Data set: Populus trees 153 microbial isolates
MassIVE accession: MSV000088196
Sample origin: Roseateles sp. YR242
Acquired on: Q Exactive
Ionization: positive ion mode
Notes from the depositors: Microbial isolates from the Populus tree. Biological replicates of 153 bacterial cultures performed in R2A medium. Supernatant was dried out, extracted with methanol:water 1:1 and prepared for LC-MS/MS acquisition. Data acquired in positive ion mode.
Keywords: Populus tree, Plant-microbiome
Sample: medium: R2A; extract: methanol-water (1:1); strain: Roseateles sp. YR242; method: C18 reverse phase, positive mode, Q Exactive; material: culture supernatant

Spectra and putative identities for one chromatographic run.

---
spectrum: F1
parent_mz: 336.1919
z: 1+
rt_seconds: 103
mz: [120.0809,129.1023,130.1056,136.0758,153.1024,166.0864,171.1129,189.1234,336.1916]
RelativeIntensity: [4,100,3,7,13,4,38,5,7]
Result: C17H26N3O4+; most likely C17H25N3O4 as [M+H]+. No structure assigned. Confidence 1.00.
Ranked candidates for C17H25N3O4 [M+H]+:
  CC(=O)NC(CCCCN)C(=O)NC(Cc1ccccc1)C(=O)O (in silico), p=22%
  other, p=78%

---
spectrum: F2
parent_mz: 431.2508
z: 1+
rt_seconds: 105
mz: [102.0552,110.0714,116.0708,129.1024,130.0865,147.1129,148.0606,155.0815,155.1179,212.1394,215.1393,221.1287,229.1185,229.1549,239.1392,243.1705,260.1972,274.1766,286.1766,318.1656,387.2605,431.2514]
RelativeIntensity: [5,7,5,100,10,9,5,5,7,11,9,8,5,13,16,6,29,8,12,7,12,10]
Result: C19H35N4O7+; most likely C19H34N4O7 as [M+H]+. No structure assigned. Confidence 0.94.

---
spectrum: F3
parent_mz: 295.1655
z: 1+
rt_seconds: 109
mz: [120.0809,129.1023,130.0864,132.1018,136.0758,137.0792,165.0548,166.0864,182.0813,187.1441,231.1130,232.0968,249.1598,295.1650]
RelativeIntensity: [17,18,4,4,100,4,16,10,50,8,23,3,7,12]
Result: C15H23N2O4+; most likely C15H22N2O4 as [M+H]+. No structure assigned. Likely class: Carboxylic acids and derivatives. Confidence 0.94.
Ranked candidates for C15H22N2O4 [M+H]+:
  H-Leu-Tyr-OH, CC(C)CC(N)C(=O)NC(Cc1ccc(O)cc1)C(=O)O, p=8%
  Ile-Tyr, CCC(C)C(N)C(=O)NC(Cc1ccc(O)cc1)C(=O)O, p=7%
  2-(6-aminohexanoylamino)-3-(4-hydroxyphenyl)propanoic acid, NCCCCCC(=O)NC(Cc1ccc(O)cc1)C(=O)O, p=5%
  other, p=80%

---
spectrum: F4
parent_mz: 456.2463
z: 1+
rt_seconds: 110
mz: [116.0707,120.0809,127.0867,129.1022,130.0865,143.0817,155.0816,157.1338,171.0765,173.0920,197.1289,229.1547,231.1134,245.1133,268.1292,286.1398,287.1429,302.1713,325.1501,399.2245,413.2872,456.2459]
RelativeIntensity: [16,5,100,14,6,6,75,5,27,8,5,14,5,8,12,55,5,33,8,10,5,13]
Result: C20H34N5O7+; most likely C20H33N5O7 as [M+H]+. No structure assigned. Confidence 0.94.

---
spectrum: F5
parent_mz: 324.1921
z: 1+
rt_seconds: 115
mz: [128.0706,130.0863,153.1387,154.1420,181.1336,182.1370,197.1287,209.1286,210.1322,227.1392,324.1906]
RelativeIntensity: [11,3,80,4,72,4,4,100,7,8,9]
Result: C16H26N3O4+; most likely C16H25N3O4 as [M+H]+. No structure assigned. Confidence 0.98.

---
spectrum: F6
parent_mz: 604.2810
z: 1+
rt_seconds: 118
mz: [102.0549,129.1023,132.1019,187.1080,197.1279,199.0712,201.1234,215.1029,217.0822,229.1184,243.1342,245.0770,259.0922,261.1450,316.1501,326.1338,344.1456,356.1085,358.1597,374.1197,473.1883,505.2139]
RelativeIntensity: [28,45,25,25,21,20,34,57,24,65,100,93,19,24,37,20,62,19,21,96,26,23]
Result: C25H42N5O12+; most likely C25H41N5O12 as [M+H]+. No structure assigned. Likely class: Carboxylic acids and derivatives. Confidence 0.97.

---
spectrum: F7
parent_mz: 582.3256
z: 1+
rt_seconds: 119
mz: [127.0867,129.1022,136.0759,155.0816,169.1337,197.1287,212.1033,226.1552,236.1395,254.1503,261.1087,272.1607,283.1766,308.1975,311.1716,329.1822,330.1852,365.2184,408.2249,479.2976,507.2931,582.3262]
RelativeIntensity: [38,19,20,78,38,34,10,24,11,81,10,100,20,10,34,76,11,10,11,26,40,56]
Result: C26H44N7O8+; most likely C26H43N7O8 as [M+H]+. No structure assigned. Confidence 0.91.

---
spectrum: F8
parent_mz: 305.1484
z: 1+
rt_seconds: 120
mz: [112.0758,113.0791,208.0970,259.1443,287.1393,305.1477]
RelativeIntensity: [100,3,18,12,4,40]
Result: C16H21N2O4+; most likely C16H20N2O4 as [M+H]+. No structure assigned. Likely class: Carboxylic acids and derivatives. Confidence 0.97.
Ranked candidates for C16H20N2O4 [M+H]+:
  CC(=O)N1CCCC1C(=O)NC(Cc1ccccc1)C(=O)O, p=23%
  CC(=O)NC(Cc1ccccc1)C(=O)N1CCCC1C(=O)O, p=4%
  other, p=73%

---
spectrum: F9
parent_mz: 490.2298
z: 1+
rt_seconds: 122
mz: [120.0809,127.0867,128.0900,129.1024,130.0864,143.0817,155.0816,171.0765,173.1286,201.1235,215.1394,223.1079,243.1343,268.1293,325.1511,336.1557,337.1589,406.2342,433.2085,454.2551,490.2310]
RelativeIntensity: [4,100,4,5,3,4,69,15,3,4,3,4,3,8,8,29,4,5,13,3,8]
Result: C23H32N5O7+; most likely C23H31N5O7 as [M+H]+. No structure assigned. Confidence 0.99.
Ranked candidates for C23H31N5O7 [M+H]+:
  NCC(=O)N1CCCC1C(=O)N1CC(O)CC1C(=O)NCC(=O)NC(Cc1ccccc1)C(=O)O (in silico), p=19%
  other, p=81%

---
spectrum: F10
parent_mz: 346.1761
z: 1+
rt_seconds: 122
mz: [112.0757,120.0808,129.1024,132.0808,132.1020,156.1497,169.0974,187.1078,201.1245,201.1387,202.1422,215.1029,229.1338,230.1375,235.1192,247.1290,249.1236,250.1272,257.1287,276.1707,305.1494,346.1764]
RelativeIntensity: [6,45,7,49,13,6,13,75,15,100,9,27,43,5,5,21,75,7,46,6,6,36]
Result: Ion formula probably C18H24N3O4+. This ion alone may not settle the call. Confidence 0.79.

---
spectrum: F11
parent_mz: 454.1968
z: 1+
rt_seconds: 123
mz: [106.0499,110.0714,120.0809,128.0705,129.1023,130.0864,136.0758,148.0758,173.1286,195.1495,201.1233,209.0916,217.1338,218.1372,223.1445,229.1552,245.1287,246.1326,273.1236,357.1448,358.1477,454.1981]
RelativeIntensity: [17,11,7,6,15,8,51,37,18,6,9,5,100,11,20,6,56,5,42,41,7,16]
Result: C24H28N3O6+; most likely C24H27N3O6 as [M+H]+. No structure assigned. Confidence 0.94.

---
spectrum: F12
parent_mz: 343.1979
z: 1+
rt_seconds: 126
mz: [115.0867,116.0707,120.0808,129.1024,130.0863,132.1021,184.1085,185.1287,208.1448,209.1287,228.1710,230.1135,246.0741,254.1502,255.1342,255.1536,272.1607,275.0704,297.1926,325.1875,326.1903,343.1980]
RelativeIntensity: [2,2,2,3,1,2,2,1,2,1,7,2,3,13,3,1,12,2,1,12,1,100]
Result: Ion formula probably C15H27N4O5+. Confidence 0.81.

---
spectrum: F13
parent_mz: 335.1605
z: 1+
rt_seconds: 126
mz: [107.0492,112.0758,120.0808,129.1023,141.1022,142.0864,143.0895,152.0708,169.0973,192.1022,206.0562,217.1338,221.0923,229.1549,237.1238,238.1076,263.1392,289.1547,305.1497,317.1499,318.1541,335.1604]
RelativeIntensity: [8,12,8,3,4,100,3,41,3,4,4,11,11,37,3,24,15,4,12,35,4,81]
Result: C17H23N2O5+; most likely C17H22N2O5 as [M+H]+. No structure assigned. Likely class: Carboxylic acids and derivatives. Confidence 0.97.

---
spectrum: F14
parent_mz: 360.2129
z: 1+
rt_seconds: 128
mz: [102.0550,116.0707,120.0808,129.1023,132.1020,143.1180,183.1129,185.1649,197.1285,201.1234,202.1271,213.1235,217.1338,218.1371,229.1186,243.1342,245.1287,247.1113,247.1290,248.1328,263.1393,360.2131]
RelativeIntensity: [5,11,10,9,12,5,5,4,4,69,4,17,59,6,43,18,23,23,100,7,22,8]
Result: C16H30N3O6+; most likely C16H29N3O6 as [M+H]+. No structure assigned. Confidence 0.97.

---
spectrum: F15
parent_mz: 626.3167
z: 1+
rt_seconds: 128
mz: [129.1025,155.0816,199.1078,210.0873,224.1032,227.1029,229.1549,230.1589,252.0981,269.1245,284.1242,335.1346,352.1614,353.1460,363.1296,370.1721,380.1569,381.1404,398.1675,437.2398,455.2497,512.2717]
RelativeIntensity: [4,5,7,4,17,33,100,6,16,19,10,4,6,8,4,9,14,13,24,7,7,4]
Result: Unknown.

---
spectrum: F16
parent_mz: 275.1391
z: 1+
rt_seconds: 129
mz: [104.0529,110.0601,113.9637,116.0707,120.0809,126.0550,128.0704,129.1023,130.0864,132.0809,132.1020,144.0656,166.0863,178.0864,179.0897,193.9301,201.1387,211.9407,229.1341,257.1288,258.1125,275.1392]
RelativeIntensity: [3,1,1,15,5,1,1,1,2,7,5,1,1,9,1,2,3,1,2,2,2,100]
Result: C15H19N2O3+; most likely C15H18N2O3 as [M+H]+. No structure assigned. Confidence 0.84.
Ranked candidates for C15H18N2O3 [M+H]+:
  O=C(O)C1CCCN1C(=O)C1Cc2ccccc2CN1, p=12%
  O=C(O)C1Cc2ccccc2CN1C(=O)C1CCCN1, p=6%
  other, p=82%

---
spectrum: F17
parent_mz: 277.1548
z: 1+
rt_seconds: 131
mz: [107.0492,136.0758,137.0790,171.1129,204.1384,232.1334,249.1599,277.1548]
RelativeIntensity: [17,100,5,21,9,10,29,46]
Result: The ion is C15H21N2O3+. Confidence 1.00.

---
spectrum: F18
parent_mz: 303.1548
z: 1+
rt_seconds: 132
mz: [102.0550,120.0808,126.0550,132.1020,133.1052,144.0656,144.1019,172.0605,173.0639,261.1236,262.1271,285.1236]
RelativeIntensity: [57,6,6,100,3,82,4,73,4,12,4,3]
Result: C13H23N2O6+; most likely C13H22N2O6 as [M+H]+. No structure assigned. Confidence 1.00.

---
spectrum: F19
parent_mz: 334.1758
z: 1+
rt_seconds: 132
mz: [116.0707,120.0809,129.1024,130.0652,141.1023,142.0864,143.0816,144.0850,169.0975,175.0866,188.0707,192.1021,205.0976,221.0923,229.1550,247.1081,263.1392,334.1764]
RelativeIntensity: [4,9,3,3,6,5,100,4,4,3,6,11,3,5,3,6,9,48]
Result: Ion formula probably C17H24N3O4+. Confidence 0.63.

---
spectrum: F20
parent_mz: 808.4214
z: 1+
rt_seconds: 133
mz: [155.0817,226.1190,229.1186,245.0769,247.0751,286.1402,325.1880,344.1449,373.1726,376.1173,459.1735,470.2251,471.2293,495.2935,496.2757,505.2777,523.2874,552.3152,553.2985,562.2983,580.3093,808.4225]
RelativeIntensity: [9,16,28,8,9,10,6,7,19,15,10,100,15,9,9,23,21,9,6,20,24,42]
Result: No annotation.

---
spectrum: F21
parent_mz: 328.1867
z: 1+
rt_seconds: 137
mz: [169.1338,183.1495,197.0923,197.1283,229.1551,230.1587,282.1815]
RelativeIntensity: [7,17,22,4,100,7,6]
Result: C15H26N3O5+; most likely C15H25N3O5 as [M+H]+. No structure assigned. Confidence 0.99.
Ranked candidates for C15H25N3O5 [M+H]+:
  CCC(C)C(NC(=O)C1CCCN1C(=O)CNC(C)=O)C(=O)O (in silico), p=14%
  other, p=86%

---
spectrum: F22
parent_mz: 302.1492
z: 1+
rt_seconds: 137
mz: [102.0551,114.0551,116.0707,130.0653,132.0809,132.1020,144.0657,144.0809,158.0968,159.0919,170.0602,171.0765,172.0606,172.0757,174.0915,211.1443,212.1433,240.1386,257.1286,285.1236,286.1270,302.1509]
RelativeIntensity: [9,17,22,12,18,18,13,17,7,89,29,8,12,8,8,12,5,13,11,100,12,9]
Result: [M+H]+ of C16H19N3O3. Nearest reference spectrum trp-pro, NC(Cc1c[nH]c2ccccc12)C(=O)N1CCCC1C(=O)O; the fit is partial, so an isomer is as likely.

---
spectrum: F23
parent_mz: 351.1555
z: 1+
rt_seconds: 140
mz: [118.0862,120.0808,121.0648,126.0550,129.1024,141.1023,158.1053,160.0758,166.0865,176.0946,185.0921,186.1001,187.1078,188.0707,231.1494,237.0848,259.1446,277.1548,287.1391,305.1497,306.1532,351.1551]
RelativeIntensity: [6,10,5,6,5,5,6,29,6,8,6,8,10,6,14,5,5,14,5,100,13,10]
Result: C17H23N2O6+; most likely C17H22N2O6 as [M+H]+. No structure assigned. Confidence 0.81.

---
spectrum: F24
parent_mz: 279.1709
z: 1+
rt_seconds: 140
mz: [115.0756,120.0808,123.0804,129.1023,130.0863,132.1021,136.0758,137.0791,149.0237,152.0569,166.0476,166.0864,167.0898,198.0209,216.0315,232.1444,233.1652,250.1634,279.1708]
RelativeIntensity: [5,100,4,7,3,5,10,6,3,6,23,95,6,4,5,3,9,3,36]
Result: The ion is C15H23N2O3+. May be an in-source fragment. Confidence 1.00.

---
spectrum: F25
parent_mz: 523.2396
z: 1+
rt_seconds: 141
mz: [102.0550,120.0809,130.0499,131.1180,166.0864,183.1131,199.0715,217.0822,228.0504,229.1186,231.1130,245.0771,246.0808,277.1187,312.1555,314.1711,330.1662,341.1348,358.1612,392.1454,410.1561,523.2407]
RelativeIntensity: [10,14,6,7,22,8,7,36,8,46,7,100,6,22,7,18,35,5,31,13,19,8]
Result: C24H35N4O9+; most likely C24H34N4O9 as [M+H]+. No structure assigned. Confidence 1.00.
